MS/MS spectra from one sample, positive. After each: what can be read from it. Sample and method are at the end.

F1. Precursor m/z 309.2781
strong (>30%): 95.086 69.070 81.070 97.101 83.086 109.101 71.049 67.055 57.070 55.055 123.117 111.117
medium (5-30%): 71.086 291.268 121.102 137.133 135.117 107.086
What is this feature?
Composition C20H37O2+; not identified further. Class: Fatty Acyls. Confidence 1.00. tR 521 s.
Assigned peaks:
  291.268 C20H35O+ (loss of H2O)
  137.133 C10H17+ (loss of C10H20O2)
  135.117 C10H15+ (loss of C10H22O2)
  123.117 C9H15+ (loss of C11H22O2)
  121.102 C9H13+ (loss of C11H24O2)
  111.117 C8H15+ (loss of C12H22O2)
  109.101 C8H13+
  107.086 C8H11+
  97.101 C7H13+
  95.086 C7H11+
  83.086 C6H11+
  81.070 C6H9+
  71.086 C5H11+
  71.049 C4H7O+
  69.070 C5H9+
  67.055 C5H7+
  57.070 C4H9+
  55.055 C4H7+

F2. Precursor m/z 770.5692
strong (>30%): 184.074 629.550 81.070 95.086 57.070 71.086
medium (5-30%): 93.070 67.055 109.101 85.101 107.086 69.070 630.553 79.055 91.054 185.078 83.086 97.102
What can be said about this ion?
Composition C43H81NO8P+; not identified further. Class: Glycerophospholipids. Confidence 1.00. tR 518 s.
Assigned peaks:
  629.550 C41H73O4+ (loss of C2H8NO4P)
  184.074 C5H15NO4P+
  109.101 C8H13+
  107.086 C8H11+
  97.102 C7H13+
  95.086 C7H11+
  93.070 C7H9+
  91.054 C7H7+
  85.101 C6H13+
  83.086 C6H11+
  81.070 C6H9+
  79.055 C6H7+
  71.086 C5H11+
  69.070 C5H9+
  67.055 C5H7+
  57.070 C4H9+

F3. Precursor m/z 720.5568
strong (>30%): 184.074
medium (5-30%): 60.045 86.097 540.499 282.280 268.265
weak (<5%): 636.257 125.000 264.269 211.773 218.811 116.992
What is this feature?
Level 3: PC 31:0 | C39H78NO8P | [M+H]+. tR 538 s.
Assigned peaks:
  540.499 C33H66NO4+ (loss of C6H13O4P)
  282.280 C18H36NO+
  268.265 C17H34NO+
  184.074 C5H15NO4P+
  86.097 C5H12N+
  60.045 C2H6NO+

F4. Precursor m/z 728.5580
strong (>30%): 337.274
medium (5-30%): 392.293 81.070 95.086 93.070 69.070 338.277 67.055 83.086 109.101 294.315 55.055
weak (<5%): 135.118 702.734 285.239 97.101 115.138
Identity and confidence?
Composition C41H79NO7P+; not identified further. Class: Glycerophospholipids. Confidence 1.00. tR 542 s.
Assigned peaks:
  337.274 C21H37O3+
  294.315 C20H40N+
  109.101 C8H13+
  95.086 C7H11+
  93.070 C7H9+
  83.086 C6H11+
  81.070 C6H9+
  69.070 C5H9+
  67.055 C5H7+
  55.055 C4H7+

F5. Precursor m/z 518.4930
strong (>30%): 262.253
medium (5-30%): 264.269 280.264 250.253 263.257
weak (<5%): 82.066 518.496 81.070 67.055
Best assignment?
Composition C34H64NO2+; not identified further. Class: Sphingolipids. Confidence 1.00. tR 596 s.
Assigned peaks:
  518.496 precursor
  280.264 C18H34NO+
  264.269 C18H34N+
  262.253 C18H32N+
  250.253 C17H32N+
  82.066 C5H8N+

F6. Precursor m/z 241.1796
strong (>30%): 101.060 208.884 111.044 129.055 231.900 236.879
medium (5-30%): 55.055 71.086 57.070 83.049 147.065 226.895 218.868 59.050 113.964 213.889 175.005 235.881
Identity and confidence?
Composition C14H25O3+; not identified further. This ion alone may not settle the call. Confidence 0.98. tR 541 s.
Assigned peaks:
  129.055 C6H9O3+ (loss of C8H16)
  111.044 C6H7O2+ (loss of C8H18O)
  101.060 C5H9O2+ (loss of C9H16O)
  83.049 C5H7O+ (loss of C9H18O2)
  71.086 C5H11+ (loss of C9H14O3)
  59.050 C3H7O+ (loss of C11H18O2)
  57.070 C4H9+ (loss of C10H16O3)
  55.055 C4H7+ (loss of C10H18O3)

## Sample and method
Source: Mus musculus
Instrument: Q Exactive
Preparation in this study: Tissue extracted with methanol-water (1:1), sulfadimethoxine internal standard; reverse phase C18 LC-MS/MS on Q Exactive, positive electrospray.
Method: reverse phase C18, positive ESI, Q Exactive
Extract: methanol-water (1:1)
Material: jejunum
Study: ABX 3D Mouse Plates 1-16
